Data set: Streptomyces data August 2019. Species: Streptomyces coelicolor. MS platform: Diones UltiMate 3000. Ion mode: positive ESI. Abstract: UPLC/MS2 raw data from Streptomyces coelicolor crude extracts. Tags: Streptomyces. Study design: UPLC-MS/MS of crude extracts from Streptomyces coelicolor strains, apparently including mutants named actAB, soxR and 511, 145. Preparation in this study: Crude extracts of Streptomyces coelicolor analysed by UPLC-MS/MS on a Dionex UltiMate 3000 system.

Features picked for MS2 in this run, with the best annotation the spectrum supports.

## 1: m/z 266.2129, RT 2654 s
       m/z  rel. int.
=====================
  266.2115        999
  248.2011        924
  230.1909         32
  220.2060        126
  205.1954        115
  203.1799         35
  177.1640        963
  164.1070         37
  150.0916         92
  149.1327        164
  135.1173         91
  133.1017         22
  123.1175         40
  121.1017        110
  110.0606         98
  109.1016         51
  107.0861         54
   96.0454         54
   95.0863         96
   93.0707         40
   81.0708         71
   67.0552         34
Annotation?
Ion C16H28NO2+, likely [M+H]+ of C16H27NO2; structure open. Confidence 0.79.
Annotated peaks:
266.2115 C16H28NO2+ precursor
248.2011 C16H26NO+
220.2060 C15H26N+
205.1954 C15H25+
177.1640 C13H21+
150.0916 C9H12NO+
149.1327 C11H17+
135.1173 C10H15+
123.1175 C9H15+
121.1017 C9H13+
110.0606 C6H8NO+
109.1016 C8H13+
107.0861 C8H11+
96.0454 C5H6NO+
95.0863 C7H11+
93.0707 C7H9+
81.0708 C6H9+

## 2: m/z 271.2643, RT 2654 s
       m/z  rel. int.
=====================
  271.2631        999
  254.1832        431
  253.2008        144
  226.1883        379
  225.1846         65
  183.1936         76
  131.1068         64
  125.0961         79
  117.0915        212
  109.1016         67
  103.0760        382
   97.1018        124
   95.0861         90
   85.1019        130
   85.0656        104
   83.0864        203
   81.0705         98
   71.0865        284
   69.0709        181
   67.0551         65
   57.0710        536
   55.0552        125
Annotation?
Ion C17H35O2+, likely [M+H]+ of C17H34O2; structure open. Confidence 0.99.
Annotated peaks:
271.2631 C17H35O2+ precursor
131.1068 C7H15O2+
125.0961 C8H13O+
117.0915 C6H13O2+
109.1016 C8H13+
103.0760 C5H11O2+
97.1018 C7H13+
95.0861 C7H11+
85.1019 C6H13+
85.0656 C5H9O+
83.0864 C6H11+
81.0705 C6H9+
71.0865 C5H11+
69.0709 C5H9+
67.0551 C5H7+
57.0710 C4H9+
55.0552 C4H7+

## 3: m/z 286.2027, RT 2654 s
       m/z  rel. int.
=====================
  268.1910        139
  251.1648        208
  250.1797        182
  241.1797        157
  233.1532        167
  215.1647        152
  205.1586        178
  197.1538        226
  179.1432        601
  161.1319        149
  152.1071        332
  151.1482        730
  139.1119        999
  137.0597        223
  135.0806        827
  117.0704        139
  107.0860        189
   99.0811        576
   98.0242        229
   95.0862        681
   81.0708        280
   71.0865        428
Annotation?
Composition C15H28NO4+; not identified further. Confidence 1.00.
Annotated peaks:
268.1910 C15H26NO3+
251.1648 C15H23O3+
250.1797 C15H24NO2+
241.1797 C14H25O3+
233.1532 C15H21O2+
215.1647 C12H23O3+
205.1586 C14H21O+
197.1538 C12H21O2+
179.1432 C12H19O+
152.1071 C9H14NO+
151.1482 C11H19+
139.1119 C9H15O+
137.0597 C8H9O2+
135.0806 C9H11O+
117.0704 C9H9+
107.0860 C8H11+
99.0811 C6H11O+
98.0242 C4H4NO2+
95.0862 C7H11+
81.0708 C6H9+
71.0865 C5H11+

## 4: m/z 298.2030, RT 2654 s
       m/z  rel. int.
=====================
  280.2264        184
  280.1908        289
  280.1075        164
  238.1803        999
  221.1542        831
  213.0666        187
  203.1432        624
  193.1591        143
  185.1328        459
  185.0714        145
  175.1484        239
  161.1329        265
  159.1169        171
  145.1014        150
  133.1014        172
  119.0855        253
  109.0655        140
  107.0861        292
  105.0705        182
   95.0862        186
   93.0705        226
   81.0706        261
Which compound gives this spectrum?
Composition C16H28NO4+; not identified further. Confidence 1.00.
Annotated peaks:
280.1908 C16H26NO3+
238.1803 C14H24NO2+
221.1542 C14H21O2+
203.1432 C14H19O+
193.1591 C13H21O+
185.1328 C14H17+
175.1484 C13H19+
161.1329 C12H17+
159.1169 C12H15+
145.1014 C11H13+
133.1014 C10H13+
119.0855 C9H11+
109.0655 C7H9O+
107.0861 C8H11+
105.0705 C8H9+
95.0862 C7H11+
93.0705 C7H9+
81.0706 C6H9+

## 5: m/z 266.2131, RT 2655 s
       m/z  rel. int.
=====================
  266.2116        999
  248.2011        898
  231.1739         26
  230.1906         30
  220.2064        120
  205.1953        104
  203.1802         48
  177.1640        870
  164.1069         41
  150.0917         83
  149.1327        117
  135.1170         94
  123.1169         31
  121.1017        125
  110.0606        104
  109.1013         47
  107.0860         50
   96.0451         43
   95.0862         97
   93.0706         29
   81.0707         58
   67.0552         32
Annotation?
Ion C16H28NO2+, likely [M+H]+ of C16H27NO2; structure open. Confidence 0.79.
Annotated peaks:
266.2116 C16H28NO2+ precursor
248.2011 C16H26NO+
220.2064 C15H26N+
205.1953 C15H25+
203.1802 C15H23+
177.1640 C13H21+
164.1069 C10H14NO+
150.0917 C9H12NO+
149.1327 C11H17+
135.1170 C10H15+
121.1017 C9H13+
110.0606 C6H8NO+
109.1013 C8H13+
107.0860 C8H11+
96.0451 C5H6NO+
95.0862 C7H11+
81.0707 C6H9+

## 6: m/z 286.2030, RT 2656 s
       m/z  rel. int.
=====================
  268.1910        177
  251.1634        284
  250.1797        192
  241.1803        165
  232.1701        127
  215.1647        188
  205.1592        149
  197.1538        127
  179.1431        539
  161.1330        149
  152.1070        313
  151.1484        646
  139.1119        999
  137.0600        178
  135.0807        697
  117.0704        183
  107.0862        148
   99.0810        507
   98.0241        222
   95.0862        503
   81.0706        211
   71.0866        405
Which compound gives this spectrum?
Composition C15H28NO4+; not identified further. Confidence 1.00.
Annotated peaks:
268.1910 C15H26NO3+
251.1634 C15H23O3+
250.1797 C15H24NO2+
241.1803 C14H25O3+
232.1701 C15H22NO+
215.1647 C12H23O3+
205.1592 C14H21O+
197.1538 C12H21O2+
179.1431 C12H19O+
161.1330 C12H17+
152.1070 C9H14NO+
151.1484 C11H19+
139.1119 C9H15O+
137.0600 C8H9O2+
135.0807 C9H11O+
117.0704 C9H9+
107.0862 C8H11+
99.0810 C6H11O+
98.0241 C4H4NO2+
95.0862 C7H11+
81.0706 C6H9+
71.0866 C5H11+

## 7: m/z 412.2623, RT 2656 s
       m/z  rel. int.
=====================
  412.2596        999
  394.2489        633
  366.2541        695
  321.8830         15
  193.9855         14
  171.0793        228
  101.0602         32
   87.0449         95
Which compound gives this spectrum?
Formula C24H33N3O3 ([M+H]+), rings plus double bonds: 10. No structure assigned.
Annotated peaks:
412.2596 C24H34N3O3+ precursor
394.2489 C24H32N3O2+
366.2541 C23H32N3O+
171.0793 C10H9N3+•
101.0602 C5H9O2+
87.0449 C4H7O2+

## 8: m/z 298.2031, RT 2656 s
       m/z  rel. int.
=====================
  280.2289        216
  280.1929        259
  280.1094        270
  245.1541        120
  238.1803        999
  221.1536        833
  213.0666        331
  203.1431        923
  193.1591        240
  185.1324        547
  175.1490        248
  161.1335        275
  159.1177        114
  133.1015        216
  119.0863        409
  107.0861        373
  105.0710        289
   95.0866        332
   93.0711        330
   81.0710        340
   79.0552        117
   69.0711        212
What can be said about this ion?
Composition C16H28NO4+; not identified further. Confidence 1.00.
Annotated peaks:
280.1929 C16H26NO3+
245.1541 C16H21O2+
238.1803 C14H24NO2+
221.1536 C14H21O2+
203.1431 C14H19O+
193.1591 C13H21O+
185.1324 C14H17+
175.1490 C13H19+
161.1335 C12H17+
159.1177 C12H15+
133.1015 C10H13+
119.0863 C9H11+
107.0861 C8H11+
105.0710 C8H9+
95.0866 C7H11+
93.0711 C7H9+
81.0710 C6H9+
79.0552 C6H7+

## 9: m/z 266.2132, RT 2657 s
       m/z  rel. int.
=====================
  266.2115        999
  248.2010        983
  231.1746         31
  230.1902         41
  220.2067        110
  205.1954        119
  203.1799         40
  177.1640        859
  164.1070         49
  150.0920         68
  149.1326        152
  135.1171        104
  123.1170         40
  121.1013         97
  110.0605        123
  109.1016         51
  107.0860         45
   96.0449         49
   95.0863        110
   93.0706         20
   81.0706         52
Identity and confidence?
Ion C16H28NO2+, likely [M+H]+ of C16H27NO2; structure open. Confidence 0.79.
Annotated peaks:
266.2115 C16H28NO2+ precursor
248.2010 C16H26NO+
230.1902 C16H24N+
220.2067 C15H26N+
205.1954 C15H25+
203.1799 C15H23+
177.1640 C13H21+
164.1070 C10H14NO+
150.0920 C9H12NO+
149.1326 C11H17+
135.1171 C10H15+
123.1170 C9H15+
121.1013 C9H13+
110.0605 C6H8NO+
109.1016 C8H13+
107.0860 C8H11+
96.0449 C5H6NO+
95.0863 C7H11+
81.0706 C6H9+

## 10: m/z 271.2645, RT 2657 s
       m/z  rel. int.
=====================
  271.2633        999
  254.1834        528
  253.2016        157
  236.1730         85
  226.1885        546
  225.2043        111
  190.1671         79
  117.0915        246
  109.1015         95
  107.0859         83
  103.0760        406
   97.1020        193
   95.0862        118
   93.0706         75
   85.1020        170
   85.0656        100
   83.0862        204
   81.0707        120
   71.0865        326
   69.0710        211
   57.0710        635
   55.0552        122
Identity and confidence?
Ion C17H35O2+, likely [M+H]+ of C17H34O2; structure open. Class: Fatty Acyls. Confidence 0.99.
Annotated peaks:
271.2633 C17H35O2+ precursor
117.0915 C6H13O2+
109.1015 C8H13+
107.0859 C8H11+
103.0760 C5H11O2+
97.1020 C7H13+
95.0862 C7H11+
93.0706 C7H9+
85.1020 C6H13+
85.0656 C5H9O+
83.0862 C6H11+
81.0707 C6H9+
71.0865 C5H11+
69.0710 C5H9+
57.0710 C4H9+
55.0552 C4H7+

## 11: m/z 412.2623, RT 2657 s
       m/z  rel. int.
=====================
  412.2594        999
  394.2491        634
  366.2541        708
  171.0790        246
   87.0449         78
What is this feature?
Formula C24H33N3O3 ([M+H]+), rings plus double bonds: 10. No structure assigned.
Annotated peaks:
412.2594 C24H34N3O3+ precursor
394.2491 C24H32N3O2+
366.2541 C23H32N3O+
171.0790 C10H9N3+•
87.0449 C4H7O2+

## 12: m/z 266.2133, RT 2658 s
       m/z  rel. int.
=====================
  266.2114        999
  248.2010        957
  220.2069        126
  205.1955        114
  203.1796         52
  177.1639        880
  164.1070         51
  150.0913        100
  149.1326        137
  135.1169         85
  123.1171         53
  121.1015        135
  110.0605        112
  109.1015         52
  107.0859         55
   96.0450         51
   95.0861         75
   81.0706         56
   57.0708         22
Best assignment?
Ion C16H28NO2+, likely [M+H]+ of C16H27NO2; structure open. Confidence 0.79.
Annotated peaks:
266.2114 C16H28NO2+ precursor
248.2010 C16H26NO+
220.2069 C15H26N+
205.1955 C15H25+
203.1796 C15H23+
177.1639 C13H21+
164.1070 C10H14NO+
150.0913 C9H12NO+
149.1326 C11H17+
135.1169 C10H15+
123.1171 C9H15+
121.1015 C9H13+
110.0605 C6H8NO+
109.1015 C8H13+
107.0859 C8H11+
96.0450 C5H6NO+
95.0861 C7H11+
81.0706 C6H9+

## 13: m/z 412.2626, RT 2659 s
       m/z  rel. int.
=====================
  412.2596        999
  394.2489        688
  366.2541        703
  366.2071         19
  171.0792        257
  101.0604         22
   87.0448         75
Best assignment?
C24H34N3O3+ fits the precursor and fragments; [M+H]+ of C24H33N3O3. Structure not assigned.
Annotated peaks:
412.2596 C24H34N3O3+ precursor
394.2489 C24H32N3O2+
366.2541 C23H32N3O+
171.0792 C10H9N3+•
87.0448 C4H7O2+

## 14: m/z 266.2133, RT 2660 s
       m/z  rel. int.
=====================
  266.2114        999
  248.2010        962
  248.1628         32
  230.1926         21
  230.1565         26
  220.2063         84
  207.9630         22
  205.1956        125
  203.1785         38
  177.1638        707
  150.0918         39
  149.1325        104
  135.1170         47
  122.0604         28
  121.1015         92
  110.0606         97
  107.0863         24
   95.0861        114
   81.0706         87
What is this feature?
Ion C16H28NO2+, likely [M+H]+ of C16H27NO2; structure open. Confidence 0.79.
Annotated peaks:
266.2114 C16H28NO2+ precursor
248.2010 C16H26NO+
220.2063 C15H26N+
205.1956 C15H25+
177.1638 C13H21+
150.0918 C9H12NO+
149.1325 C11H17+
135.1170 C10H15+
121.1015 C9H13+
110.0606 C6H8NO+
95.0861 C7H11+
81.0706 C6H9+

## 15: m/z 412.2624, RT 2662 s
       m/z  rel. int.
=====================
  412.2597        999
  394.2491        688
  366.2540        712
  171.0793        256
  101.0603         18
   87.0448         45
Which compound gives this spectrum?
Formula C24H33N3O3 ([M+H]+), rings plus double bonds: 10. No structure assigned.
Annotated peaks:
412.2597 C24H34N3O3+ precursor
394.2491 C24H32N3O2+
366.2540 C23H32N3O+
171.0793 C10H9N3+•
87.0448 C4H7O2+

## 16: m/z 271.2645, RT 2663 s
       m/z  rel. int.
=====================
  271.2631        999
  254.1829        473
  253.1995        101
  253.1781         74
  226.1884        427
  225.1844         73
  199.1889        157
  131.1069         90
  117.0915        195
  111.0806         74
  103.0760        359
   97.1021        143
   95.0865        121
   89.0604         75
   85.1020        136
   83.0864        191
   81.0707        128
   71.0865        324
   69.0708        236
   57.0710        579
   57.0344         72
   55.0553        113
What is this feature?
Ion C17H35O2+, likely [M+H]+ of C17H34O2; structure open. Class: Fatty Acyls. Confidence 0.99.
Annotated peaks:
271.2631 C17H35O2+ precursor
131.1069 C7H15O2+
117.0915 C6H13O2+
111.0806 C7H11O+
103.0760 C5H11O2+
97.1021 C7H13+
95.0865 C7H11+
85.1020 C6H13+
83.0864 C6H11+
81.0707 C6H9+
71.0865 C5H11+
69.0708 C5H9+
57.0710 C4H9+
57.0344 C3H5O+
55.0553 C4H7+

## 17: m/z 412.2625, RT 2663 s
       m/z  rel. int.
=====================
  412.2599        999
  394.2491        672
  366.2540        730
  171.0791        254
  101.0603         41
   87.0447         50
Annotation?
C24H34N3O3+ fits the precursor and fragments; [M+H]+ of C24H33N3O3. Structure not assigned.
Annotated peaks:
412.2599 C24H34N3O3+ precursor
394.2491 C24H32N3O2+
366.2540 C23H32N3O+
171.0791 C10H9N3+•
101.0603 C5H9O2+
87.0447 C4H7O2+

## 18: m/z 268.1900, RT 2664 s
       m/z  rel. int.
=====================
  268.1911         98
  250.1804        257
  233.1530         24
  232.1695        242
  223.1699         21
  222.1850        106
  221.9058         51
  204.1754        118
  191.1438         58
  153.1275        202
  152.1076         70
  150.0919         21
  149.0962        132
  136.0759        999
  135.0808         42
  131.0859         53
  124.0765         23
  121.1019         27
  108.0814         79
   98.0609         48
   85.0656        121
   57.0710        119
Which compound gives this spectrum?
Composition C15H26NO3+; not identified further. Confidence 1.00.
Annotated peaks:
268.1911 C15H26NO3+ precursor
250.1804 C15H24NO2+
232.1695 C15H22NO+
222.1850 C14H24NO+
204.1754 C14H22N+
191.1438 C13H19O+
153.1275 C10H17O+
152.1076 C9H14NO+
149.0962 C10H13O+
136.0759 C8H10NO+
135.0808 C9H11O+
131.0859 C10H11+
108.0814 C7H10N+
98.0609 C5H8NO+
85.0656 C5H9O+
57.0710 C4H9+

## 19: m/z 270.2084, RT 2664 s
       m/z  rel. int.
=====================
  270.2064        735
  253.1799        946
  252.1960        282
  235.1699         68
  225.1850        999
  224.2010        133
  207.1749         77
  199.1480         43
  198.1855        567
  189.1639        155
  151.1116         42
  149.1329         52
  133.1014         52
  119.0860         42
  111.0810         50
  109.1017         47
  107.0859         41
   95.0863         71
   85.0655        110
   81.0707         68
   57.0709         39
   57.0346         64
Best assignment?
Composition C15H28NO3+; not identified further. Confidence 1.00.
Annotated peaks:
270.2064 C15H28NO3+ precursor
253.1799 C15H25O3+
252.1960 C15H26NO2+
235.1699 C15H23O2+
225.1850 C14H25O2+
224.2010 C14H26NO+
207.1749 C14H23O+
199.1480 C15H19+
198.1855 C12H24NO+
189.1639 C14H21+
151.1116 C10H15O+
149.1329 C11H17+
133.1014 C10H13+
119.0860 C9H11+
111.0810 C7H11O+
109.1017 C8H13+
107.0859 C8H11+
95.0863 C7H11+
85.0655 C5H9O+
81.0707 C6H9+
57.0346 C3H5O+

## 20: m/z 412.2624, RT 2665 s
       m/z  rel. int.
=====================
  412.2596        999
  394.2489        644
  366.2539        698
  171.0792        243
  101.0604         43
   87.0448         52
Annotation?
Formula only (level 4): C24H33N3O3, [M+H]+.
Annotated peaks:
412.2596 C24H34N3O3+ precursor
394.2489 C24H32N3O2+
366.2539 C23H32N3O+
171.0792 C10H9N3+•
101.0604 C5H9O2+
87.0448 C4H7O2+

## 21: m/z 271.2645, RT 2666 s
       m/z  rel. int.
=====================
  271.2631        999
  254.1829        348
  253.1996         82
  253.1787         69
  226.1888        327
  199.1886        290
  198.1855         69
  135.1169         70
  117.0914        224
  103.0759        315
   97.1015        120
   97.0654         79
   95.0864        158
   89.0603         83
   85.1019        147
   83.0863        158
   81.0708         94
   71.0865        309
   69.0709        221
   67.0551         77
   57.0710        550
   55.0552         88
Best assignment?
Ion C17H35O2+, likely [M+H]+ of C17H34O2; structure open. Class: Fatty Acyls. Confidence 0.94.
Annotated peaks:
271.2631 C17H35O2+ precursor
135.1169 C10H15+
117.0914 C6H13O2+
103.0759 C5H11O2+
97.1015 C7H13+
97.0654 C6H9O+
95.0864 C7H11+
85.1019 C6H13+
83.0863 C6H11+
81.0708 C6H9+
71.0865 C5H11+
69.0709 C5H9+
67.0551 C5H7+
57.0710 C4H9+
55.0552 C4H7+
Chance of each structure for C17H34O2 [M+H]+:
0.37 Methyl hexadecanoate, CCCCCCCCCCCCCCCC(=O)OC
0.63 none of these

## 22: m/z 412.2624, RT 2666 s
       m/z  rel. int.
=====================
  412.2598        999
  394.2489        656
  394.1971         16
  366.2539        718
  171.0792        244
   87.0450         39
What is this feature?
Formula only (level 4): C24H33N3O3, [M+H]+.
Annotated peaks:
412.2598 C24H34N3O3+ precursor
394.2489 C24H32N3O2+
366.2539 C23H32N3O+
171.0792 C10H9N3+•
87.0450 C4H7O2+

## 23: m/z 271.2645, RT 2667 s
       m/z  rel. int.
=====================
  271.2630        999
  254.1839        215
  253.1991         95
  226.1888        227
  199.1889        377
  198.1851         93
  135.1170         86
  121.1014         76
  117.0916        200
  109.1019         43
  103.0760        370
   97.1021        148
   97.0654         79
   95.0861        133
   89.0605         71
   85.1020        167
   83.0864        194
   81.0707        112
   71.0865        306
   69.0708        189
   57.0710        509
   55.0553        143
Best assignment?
Ion C17H35O2+, likely [M+H]+ of C17H34O2; structure open. Confidence 0.95.
Annotated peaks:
271.2630 C17H35O2+ precursor
135.1170 C10H15+
121.1014 C9H13+
117.0916 C6H13O2+
109.1019 C8H13+
103.0760 C5H11O2+
97.1021 C7H13+
97.0654 C6H9O+
95.0861 C7H11+
85.1020 C6H13+
83.0864 C6H11+
81.0707 C6H9+
71.0865 C5H11+
69.0708 C5H9+
57.0710 C4H9+
55.0553 C4H7+
Chance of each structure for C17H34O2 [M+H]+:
0.37 Methyl hexadecanoate, CCCCCCCCCCCCCCCC(=O)OC
0.63 none of these

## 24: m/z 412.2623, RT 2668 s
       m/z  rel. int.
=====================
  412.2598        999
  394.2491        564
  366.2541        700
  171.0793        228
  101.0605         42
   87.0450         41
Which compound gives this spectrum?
Formula C24H33N3O3 ([M+H]+), rings plus double bonds: 10. No structure assigned.
Annotated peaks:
412.2598 C24H34N3O3+ precursor
394.2491 C24H32N3O2+
366.2541 C23H32N3O+
171.0793 C10H9N3+•
101.0605 C5H9O2+
87.0450 C4H7O2+

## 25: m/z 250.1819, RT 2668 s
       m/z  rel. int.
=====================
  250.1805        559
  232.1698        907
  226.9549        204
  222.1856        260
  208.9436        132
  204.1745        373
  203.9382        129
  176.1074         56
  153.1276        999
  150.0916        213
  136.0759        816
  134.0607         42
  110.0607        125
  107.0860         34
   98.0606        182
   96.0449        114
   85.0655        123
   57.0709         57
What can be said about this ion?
Composition C15H24NO2+; not identified further. Confidence 1.00.
Annotated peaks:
250.1805 C15H24NO2+ precursor
232.1698 C15H22NO+
222.1856 C14H24NO+
204.1745 C14H22N+
176.1074 C11H14NO+
153.1276 C10H17O+
150.0916 C9H12NO+
136.0759 C8H10NO+
134.0607 C8H8NO+
110.0607 C6H8NO+
98.0606 C5H8NO+
96.0449 C5H6NO+
85.0655 C5H9O+
57.0709 C4H9+
